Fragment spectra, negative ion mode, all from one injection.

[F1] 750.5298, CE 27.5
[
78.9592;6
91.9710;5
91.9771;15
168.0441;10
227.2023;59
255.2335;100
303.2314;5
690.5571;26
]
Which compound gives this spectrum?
Likely formula C38H76NO8P ([M+HCOO]-, ion C39H77NO10P-). (p = 0.94). Eluted at 8.6 min.
Assigned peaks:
  78.9592 O3P-
  168.0441 C4H11NO4P-
  227.2023 C14H27O2-
  255.2335 C16H31O2-

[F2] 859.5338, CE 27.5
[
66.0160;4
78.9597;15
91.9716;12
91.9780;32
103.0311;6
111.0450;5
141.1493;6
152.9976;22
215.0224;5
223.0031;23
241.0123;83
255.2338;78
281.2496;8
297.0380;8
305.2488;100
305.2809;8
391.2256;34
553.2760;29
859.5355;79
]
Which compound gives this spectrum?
phosphatidylinositol; PI 16:0_20:3; C45H81O13P; [M-H]-. Eluted at 8.5 min.
Assigned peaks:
  78.9597 O3P-
  111.0450 C6H7O2-
  241.0123 C6H10O8P-
  255.2338 C16H31O2-
  281.2496 C18H33O2-
  297.0380 C9H14O9P-
  305.2488 C20H33O2-
  391.2256 C19H36O6P-
  553.2760 C25H46O11P-
  859.5355 C45H80O13P- (precursor)

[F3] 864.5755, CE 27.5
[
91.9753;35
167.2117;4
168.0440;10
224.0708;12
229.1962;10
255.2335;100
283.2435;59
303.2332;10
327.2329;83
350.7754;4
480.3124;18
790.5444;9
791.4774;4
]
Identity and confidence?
Level 3: PC 16:0_22:6 | C46H80NO8P | [M+CH3COO]-. Chain lengths come from the fragments; sn-positions and double-bond positions are open. Eluted at 8.5 min.
Assigned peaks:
  168.0440 C4H11NO4P-
  229.1962 C17H25-
  255.2335 C16H31O2-
  283.2435 C21H31-
  303.2332 C20H31O2-

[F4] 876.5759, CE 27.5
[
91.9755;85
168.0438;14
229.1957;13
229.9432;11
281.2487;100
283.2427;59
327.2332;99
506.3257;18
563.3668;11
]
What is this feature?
Ion formula C49H83NO10P-; adduct and structure open. Class: Glycerophospholipids. (p = 0.97). Eluted at 8.9 min.
Assigned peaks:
  168.0438 C4H11NO4P-
  229.1957 C17H25-
  281.2487 C18H33O2-
  283.2427 C21H31-

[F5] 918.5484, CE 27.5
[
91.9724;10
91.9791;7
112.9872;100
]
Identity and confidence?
Ion formula C48H82NNaO12P-; adduct and structure open. Another ion of the same compound would help confirm this. (p = 0.97). Eluted at 8.6 min.
Assigned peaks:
  112.9872 C4HO4-

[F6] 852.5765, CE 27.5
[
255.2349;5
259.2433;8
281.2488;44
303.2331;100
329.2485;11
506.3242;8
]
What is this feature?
[M+HCOO]- of PC 18:1_20:4, C46H82NO8P (rule-based lipid annotation). Eluted at 9.0 min.
Assigned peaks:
  255.2349 C16H31O2-
  259.2433 C19H31-
  281.2488 C18H33O2-
  303.2331 C20H31O2-
  329.2485 C22H33O2-
  506.3242 C25H49NO7P-

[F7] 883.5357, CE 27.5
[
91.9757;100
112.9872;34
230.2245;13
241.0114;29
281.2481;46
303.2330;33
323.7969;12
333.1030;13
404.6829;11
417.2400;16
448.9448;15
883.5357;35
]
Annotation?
Fragments are those of a phosphatidylinositol. Mass fits PI 18:1_20:4, C47H81O13P, as [M-H]-. Chain lengths come from the fragments; sn-positions and double-bond positions are open. Eluted at 8.4 min.
Assigned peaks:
  112.9872 C4HO4-
  241.0114 C6H10O8P-
  281.2481 C18H33O2-
  303.2330 C20H31O2-
  417.2400 C21H38O6P-
  883.5357 C47H80O13P- (precursor)

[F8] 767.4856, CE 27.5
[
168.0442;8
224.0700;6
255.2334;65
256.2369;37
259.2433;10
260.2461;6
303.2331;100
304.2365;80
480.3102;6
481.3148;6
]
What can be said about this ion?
Likely formula C42H73O10P ([M-H]-, ion C42H72O10P-). (p = 0.97). Eluted at 8.9 min.
Assigned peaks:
  255.2334 C16H31O2-
  259.2433 C19H31-
  303.2331 C20H31O2-

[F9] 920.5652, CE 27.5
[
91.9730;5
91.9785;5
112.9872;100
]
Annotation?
Ion formula C48H84NNaO12P-; adduct and structure open. Another ion of the same compound would help confirm this. (p = 0.94). Eluted at 9.0 min.
Assigned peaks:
  112.9872 C2H2NaO4-

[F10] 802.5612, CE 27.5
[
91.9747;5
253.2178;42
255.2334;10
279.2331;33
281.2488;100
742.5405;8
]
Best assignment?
phosphatidylcholine; PC 16:1_18:1; C42H80NO8P; [M+HCOO]-. Eluted at 8.8 min.
Assigned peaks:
  253.2178 C16H29O2-
  255.2334 C16H31O2-
  279.2331 C18H31O2-
  281.2488 C18H33O2-
  742.5405 C41H77NO8P- loss of C2H4O2

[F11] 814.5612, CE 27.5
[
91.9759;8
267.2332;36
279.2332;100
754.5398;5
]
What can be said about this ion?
Level 3: PC 17:1_18:2 | C43H80NO8P | [M+HCOO]-. Eluted at 8.4 min.
Assigned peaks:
  267.2332 C17H31O2-
  279.2332 C18H31O2-
  754.5398 C42H77NO8P- loss of C2H4O2

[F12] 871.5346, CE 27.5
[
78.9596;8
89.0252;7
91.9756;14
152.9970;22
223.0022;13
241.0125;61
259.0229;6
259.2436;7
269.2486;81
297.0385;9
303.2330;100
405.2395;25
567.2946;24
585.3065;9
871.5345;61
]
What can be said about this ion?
[M-H]- of PI 17:0_20:4, C46H81O13P (rule-based lipid annotation). Eluted at 8.7 min.
Assigned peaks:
  78.9596 O3P-
  89.0252 C3H5O3-
  152.9970 C3H6O5P-
  223.0022 C6H8O7P-
  241.0125 C6H10O8P-
  259.0229 C6H12O9P-
  259.2436 C19H31-
  269.2486 C17H33O2-
  297.0385 C9H14O9P-
  303.2330 C20H31O2-
  567.2946 C26H48O11P-
  585.3065 C26H50O12P-
  871.5345 C46H80O13P- (precursor)

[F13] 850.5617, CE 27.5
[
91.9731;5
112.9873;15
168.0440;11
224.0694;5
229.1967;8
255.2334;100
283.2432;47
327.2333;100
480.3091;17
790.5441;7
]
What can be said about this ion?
phosphatidylcholine; PC 16:0_22:6; C46H80NO8P; [M+HCOO]-. Chain lengths come from the fragments; sn-positions and double-bond positions are open. Eluted at 8.7 min.
Assigned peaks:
  112.9873 C4HO4-
  168.0440 C4H11NO4P-
  224.0694 C7H15NO5P-
  229.1967 C17H25-
  255.2334 C16H31O2-
  283.2432 C21H31-
  480.3091 C23H47NO7P-
  790.5441 C45H77NO8P- loss of C2H4O2

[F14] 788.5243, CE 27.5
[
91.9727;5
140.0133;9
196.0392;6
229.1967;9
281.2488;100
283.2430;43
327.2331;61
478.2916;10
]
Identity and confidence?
Fragments are those of a phosphatidylethanolamine. Mass fits PE 18:1_22:6, C45H76NO8P, as [M-H]-. Chain lengths come from the fragments; sn-positions and double-bond positions are open. Eluted at 9.0 min.
Assigned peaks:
  140.0133 C2H7NO4P-
  196.0392 C5H11NO5P-
  229.1967 C17H25-
  281.2488 C18H33O2-
  283.2430 C21H31-

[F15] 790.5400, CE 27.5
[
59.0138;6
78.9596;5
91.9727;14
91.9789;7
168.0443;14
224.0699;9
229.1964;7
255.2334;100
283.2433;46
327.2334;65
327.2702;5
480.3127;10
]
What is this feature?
Likely formula C45H78NO8P ([M-H]-, ion C45H77NO8P-). Class: Glycerophospholipids. (p = 0.99). Eluted at 8.7 min.
Ranked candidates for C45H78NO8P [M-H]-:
  22% PE-NMe2(16:0/22:6(4Z,7Z,10Z,13Z,16Z,19Z)), CCC=CCC=CCC=CCC=CCC=CCC=CCCC(=O)OC(COC(=O)CCCCCCCCCCCCCCC)COP(=O)(O)OCCN(C)C
  17% PE-NMe2(22:6(4Z,7Z,10Z,13Z,16Z,19Z)/16:0), CCC=CCC=CCC=CCC=CCC=CCC=CCCC(=O)OCC(COP(=O)(O)OCCN(C)C)OC(=O)CCCCCCCCCCCCCCC
  61% something else
Assigned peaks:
  59.0138 C2H3O2-
  78.9596 O3P-
  168.0443 C4H11NO4P-
  224.0699 C7H15NO5P-
  229.1964 C17H25-
  255.2334 C16H31O2-
  283.2433 C21H31-
  327.2702 C23H35O-

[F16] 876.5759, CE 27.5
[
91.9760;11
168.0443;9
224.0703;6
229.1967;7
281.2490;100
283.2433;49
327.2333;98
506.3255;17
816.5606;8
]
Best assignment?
Head-group and chain ions give phosphatidylcholine: PC 18:1_22:6, C48H82NO8P, [M+HCOO]-. Eluted at 8.5 min.
Assigned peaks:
  168.0443 C4H11NO4P-
  224.0703 C7H15NO5P-
  229.1967 C17H25-
  281.2490 C18H33O2-
  283.2433 C21H31-
  816.5606 C47H79NO8P- loss of C2H4O2

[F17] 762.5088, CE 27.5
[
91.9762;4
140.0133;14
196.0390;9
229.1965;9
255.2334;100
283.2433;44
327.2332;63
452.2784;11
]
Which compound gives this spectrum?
phosphatidylethanolamine; PE 16:0_22:6; C43H74NO8P; [M-H]-. Eluted at 8.7 min.
Assigned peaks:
  140.0133 C2H7NO4P-
  196.0390 C5H11NO5P-
  229.1965 C17H25-
  255.2334 C16H31O2-
  283.2433 C21H31-
  452.2784 C21H43NO7P-

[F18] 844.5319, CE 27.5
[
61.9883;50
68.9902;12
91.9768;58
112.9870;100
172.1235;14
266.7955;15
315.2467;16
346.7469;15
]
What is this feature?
Unknown. Eluted at 8.7 min.

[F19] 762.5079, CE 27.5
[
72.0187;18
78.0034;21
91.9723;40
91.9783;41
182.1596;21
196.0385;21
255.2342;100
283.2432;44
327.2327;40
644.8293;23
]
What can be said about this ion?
PE 16:0_22:6, C43H74NO8P, [M-H]-; phosphatidylethanolamine by its class-specific fragments. Double-bond positions are not determined. Eluted at 9.1 min.
Assigned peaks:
  196.0385 C5H11NO5P-
  255.2342 C16H31O2-
  283.2432 C21H31-

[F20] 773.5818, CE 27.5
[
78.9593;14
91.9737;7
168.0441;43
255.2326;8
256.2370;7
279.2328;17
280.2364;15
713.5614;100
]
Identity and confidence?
SM 36:2;O2, C41H81N2O6P, [M+HCOO]-; sphingomyelin by its class-specific fragments. Eluted at 8.8 min.
Assigned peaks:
  78.9593 O3P-
  168.0441 C4H11NO4P-
  255.2326 C16H31O2-
  279.2328 C18H31O2-
  713.5614 C40H78N2O6P- loss of C2H4O2

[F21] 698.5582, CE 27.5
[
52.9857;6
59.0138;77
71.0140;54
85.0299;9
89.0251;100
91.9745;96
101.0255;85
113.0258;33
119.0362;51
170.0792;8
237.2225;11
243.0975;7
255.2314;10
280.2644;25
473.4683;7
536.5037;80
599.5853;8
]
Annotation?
[M-H]- of HexCer 34:1;O2, C40H77NO8. (p = 0.92). Eluted at 9.0 min.
Assigned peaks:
  59.0138 C2H3O2-
  71.0140 C3H3O2-
  85.0299 C4H5O2-
  89.0251 C3H5O3-
  101.0255 C4H5O3-
  113.0258 C5H5O3-
  119.0362 C4H7O4-
  237.2225 C16H29O-
  280.2644 C18H34NO-
  536.5037 C34H66NO3-

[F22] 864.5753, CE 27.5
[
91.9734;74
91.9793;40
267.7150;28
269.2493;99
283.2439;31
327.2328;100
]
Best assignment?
Tentative composition C48H83NO10P-. Eluted at 8.9 min.
Assigned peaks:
  269.2493 C17H33O2-
  283.2439 C21H31-

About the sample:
Sample origin: Mus musculus
Mass spectrometer: Thermo Q Exactive Orbitrap
Material: blood plasma
Treatment: vehicle
Medium: control diet
This injection: diet: ctrl
Project: Diet modulates the protective effects of dimethyl fumarate mediated by the immunometabolic neutrophil receptor HCA2 - Lipidomics
